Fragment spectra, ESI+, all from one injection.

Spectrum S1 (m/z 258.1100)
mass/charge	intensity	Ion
86.0965	21	C5H12N+
98.9845	12	H4O4P+
104.1072	57	C5H14NO+ choline
124.9995	100	C2H6O4P+
143.0092	4
166.0629	6	C5H13NO3P+
184.0731	71	C5H15NO4P+ phosphocholine head group
185.0764	3
258.1082	7	precursor
Result: Level 2: Glycero-3-phosphocholine | C8H20NO6P | [M+H]+ | C[N+](C)(C)CCOP(=O)([O-])OCC(O)CO. Observed at 0.3 min.

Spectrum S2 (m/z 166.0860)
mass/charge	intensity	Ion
77.0383	2
79.0549	3	C6H7+
91.0544	6	C7H7+ benzyl/tropylium
93.0707	7
95.0491	4	C6H7O+
103.0544	66	C8H7+
104.0582	8
105.0451	12
107.0493	2
120.0803	100	C8H10N+ phenylalanine immonium
121.0839	10
Result: C9H11NO2, seen as [M+H]+. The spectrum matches Phenylalanine, NC(Cc1ccccc1)C(=O)O (MSI level 2). Observed at 0.5 min.

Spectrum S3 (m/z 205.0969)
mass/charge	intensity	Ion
91.0544	6	C7H7+
115.0545	17	C9H7+
117.0583	13
118.0647	88	C8H8N+
130.0647	19	C9H8N+ indolylmethyl (quinolinium)
132.0803	30	C9H10N+
142.0649	22	C10H8N+
143.0726	48	C10H9N+•
144.0800	45	C10H10N+
146.0598	100	C9H8NO+
147.0624	7
159.0907	15	C10H11N2+ tryptophan immonium
170.0597	17	C11H8NO+
188.0703	15	C11H10NO2+
Result: Putatively Tryptophan (C11H12N2O2, [M+H]+): NC(Cc1c[nH]c2ccccc12)C(=O)O. (Indoles and derivatives). Observed at 0.9 min.

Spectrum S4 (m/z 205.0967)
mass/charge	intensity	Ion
91.0551	9
115.0539	20	C9H7+
117.0568	12	C8H7N+•
117.0675	11
118.0651	100	C8H8N+
130.0663	16
132.0805	35	C9H10N+
142.0640	26	C10H8N+
143.0718	54	C10H9N+•
144.0797	47	C10H10N+
146.0589	91	C9H8NO+
159.0902	20	C10H11N2+ tryptophan immonium
170.0590	13	C11H8NO+
188.0703	13	C11H10NO2+
Result: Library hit: Tryptophan; C11H12N2O2; [M+H]+; NC(Cc1c[nH]c2ccccc12)C(=O)O. (Organoheterocyclic compounds > Indoles and derivatives). Observed at 1.0 min.

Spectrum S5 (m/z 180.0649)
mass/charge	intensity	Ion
77.0390	13	C6H5+
95.0484	31	C6H7O+
105.0342	100	C7H5O+
106.0392	5
138.0639	2
178.1341	7
Result: Composition C9H10NO3+; not identified further. Class: Benzene and substituted derivatives. Observed at 1.5 min.

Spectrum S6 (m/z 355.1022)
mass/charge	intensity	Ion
89.0400	2
117.0334	6	C8H5O+
135.0438	24	C8H7O2+
136.0499	2
145.0260	16
163.0383	100	C9H7O3+
164.0416	8
Result: [M+H]+, C16H18O9, O=C(C=Cc1ccc(O)c(O)c1)OC1CC(O)(C(=O)O)CC(O)C1O, Chlorogenic Acid [level 2] Could also be Cryptochlorogenic acid (O=C(C=Cc1ccc(O)c(O)c1)OC1C(O)CC(O)(C(=O)O)CC1O). Observed at 3.1 min.

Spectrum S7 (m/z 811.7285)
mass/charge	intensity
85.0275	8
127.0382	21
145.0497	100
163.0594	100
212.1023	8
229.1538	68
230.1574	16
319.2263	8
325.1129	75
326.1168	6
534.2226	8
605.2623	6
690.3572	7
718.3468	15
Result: No annotation. Observed at 4.4 min.

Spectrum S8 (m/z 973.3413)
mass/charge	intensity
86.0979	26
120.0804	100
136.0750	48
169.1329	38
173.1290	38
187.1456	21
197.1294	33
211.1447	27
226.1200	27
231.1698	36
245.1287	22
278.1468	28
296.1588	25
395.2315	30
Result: Unknown. Observed at 5.5 min.

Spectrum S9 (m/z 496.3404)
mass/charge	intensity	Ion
86.0969	2
104.1069	19	C5H14NO+
124.9990	7	C2H6O4P+
184.0729	100	C5H15NO4P+
185.0753	6
258.1090	2
313.2744	4	C19H37O3+
478.3335	4
496.3416	18	precursor
Result: LPC 16:0, C24H50NO7P, [M+H]+; lysophosphatidylcholine by its class-specific fragments. Observed at 7.0 min.

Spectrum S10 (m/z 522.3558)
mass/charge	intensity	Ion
86.0964	6	C5H12N+
104.1072	25	C5H14NO+
125.0001	6	C2H6O4P+
184.0726	100	C5H15NO4P+
185.0767	7
258.1093	5	C8H21NO6P+
339.2901	5	C21H39O3+
522.3568	20	precursor
Result: LPC 18:1, C26H52NO7P, [M+H]+; lysophosphatidylcholine by its class-specific fragments. Observed at 7.2 min.

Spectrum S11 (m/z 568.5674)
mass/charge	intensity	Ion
60.0479	6
252.2677	14	C17H34N+
264.2677	8	C18H34N+
270.2775	7	C17H36NO+
282.2787	92	C18H36NO+
283.2805	11
300.2901	100	C18H38NO2+
301.2931	19
310.3119	23
311.3166	7
312.3269	17	C20H42NO+
313.3268	8
328.3215	31	C20H42NO2+
568.5685	52	precursor
Result: Composition C36H74NO3+; not identified further. Observed at 9.1 min.

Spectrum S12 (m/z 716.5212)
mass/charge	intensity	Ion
109.0994	3
239.2374	7	C16H31O+
263.2293	3
306.2784	5	C20H36NO+
313.2733	4
337.2751	5
573.4909	16
574.4963	5
575.3928	4
575.5024	100	C37H67O4+
576.5070	43
577.5125	16
578.5208	3
595.4735	3
Result: Level 3: PE 34:2 | C39H74NO8P | [M+H]+. Observed at 9.2 min.

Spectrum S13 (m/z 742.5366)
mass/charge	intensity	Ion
164.0066	10
184.0731	40	C5H15NO4P+
306.2793	17	C20H36NO+
337.2715	7	C21H37O3+
571.4735	76
572.4775	23
576.5101	8
598.4857	7
599.5034	13	C39H67O4+
600.5125	7	C35H71NO4P+
601.5193	100	C39H69O4+
602.5227	49
603.5302	19	C39H71O4+
739.5089	10
Result: Composition C41H77NO8P+; not identified further. Class: Glycerophospholipids. Observed at 9.5 min.

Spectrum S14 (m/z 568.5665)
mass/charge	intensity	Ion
109.1020	7
252.2732	9
264.2691	10	C18H34N+
270.2785	8	C17H36NO+
282.2794	98	C18H36NO+
283.2804	21
284.2952	7	C18H38NO+
300.2880	100	C18H38NO2+
301.2946	24
310.2993	7
312.3230	16
328.3215	24	C20H42NO2+
550.5546	6	C36H72NO2+
568.5667	42	precursor
Result: Composition C36H74NO3+; not identified further. Observed at 9.6 min.

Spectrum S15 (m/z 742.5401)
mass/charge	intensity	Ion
95.0859	4	C7H11+
121.1014	3
184.0728	21	C5H15NO4P+
261.2196	3
267.2689	4	C18H35O+
304.2643	4	C20H34NO+
335.2554	4
341.3029	3
571.4723	22	C37H63O4+
572.4724	8
599.4999	4	C39H67O4+
601.5178	100	C39H69O4+
602.5231	45
603.5267	12
Result: Composition C41H77NO8P+; not identified further. Class: Glycerophospholipids. Observed at 9.9 min.

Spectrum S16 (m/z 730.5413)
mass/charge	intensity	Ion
95.0867	4
109.1004	4
123.1166	6	C9H15+
184.0713	5
263.2355	6	C18H31O+
306.2791	6	C20H36NO+
337.2755	4
589.5181	100	C38H69O4+
590.5230	47
591.5271	9
601.5189	12	C39H69O4+
602.5290	7	C35H73NO4P+
603.5333	23	C39H71O4+
604.5363	6
Result: Level 3: PE 35:2 | C40H76NO8P | [M+H]+. Observed at 10.0 min.

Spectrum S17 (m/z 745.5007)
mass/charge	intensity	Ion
95.0851	5	C7H11+
109.1004	5	C8H13+
148.9984	4	C4H6O4P+
184.0722	7
239.2360	5	C16H31O+
261.2212	5	C18H29O+
313.2746	11	C19H37O3+
335.2587	6	C21H35O3+
573.4877	100	C37H65O4+
574.4919	48
575.4984	8	C37H67O4+
601.5230	15
602.5204	7
603.5338	6	C39H71O4+
Result: C40H74O10P+; most likely C40H73O10P as [M+H]+. No structure assigned. Class: Glycerophospholipids. Observed at 10.4 min.

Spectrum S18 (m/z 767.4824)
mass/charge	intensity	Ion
184.0729	28	C9H12O4+•
195.0026	100	C3H9NaO6P+
196.0059	7
487.3330	3
489.2579	4
573.4915	15
574.4940	11
575.4945	4
579.5235	3
595.4750	13
596.4717	4
764.5284	3
765.5061	3
767.4843	32	precursor
Result: C40H73NaO10P+; most likely C40H73O10P as [M+Na]+. No structure assigned. Observed at 10.9 min.

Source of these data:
Source given for the study: food metagenome
Instrument: maXis
Food category: food_source_complex
Setting: solid material, frozen
Material: Yogurt_fruit_variety_whole_milk
Method: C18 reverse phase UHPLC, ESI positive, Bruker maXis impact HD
Extract: ethanol-water (19:1)
Project: GFOP - Food - Beverage - Data set 1
Accession: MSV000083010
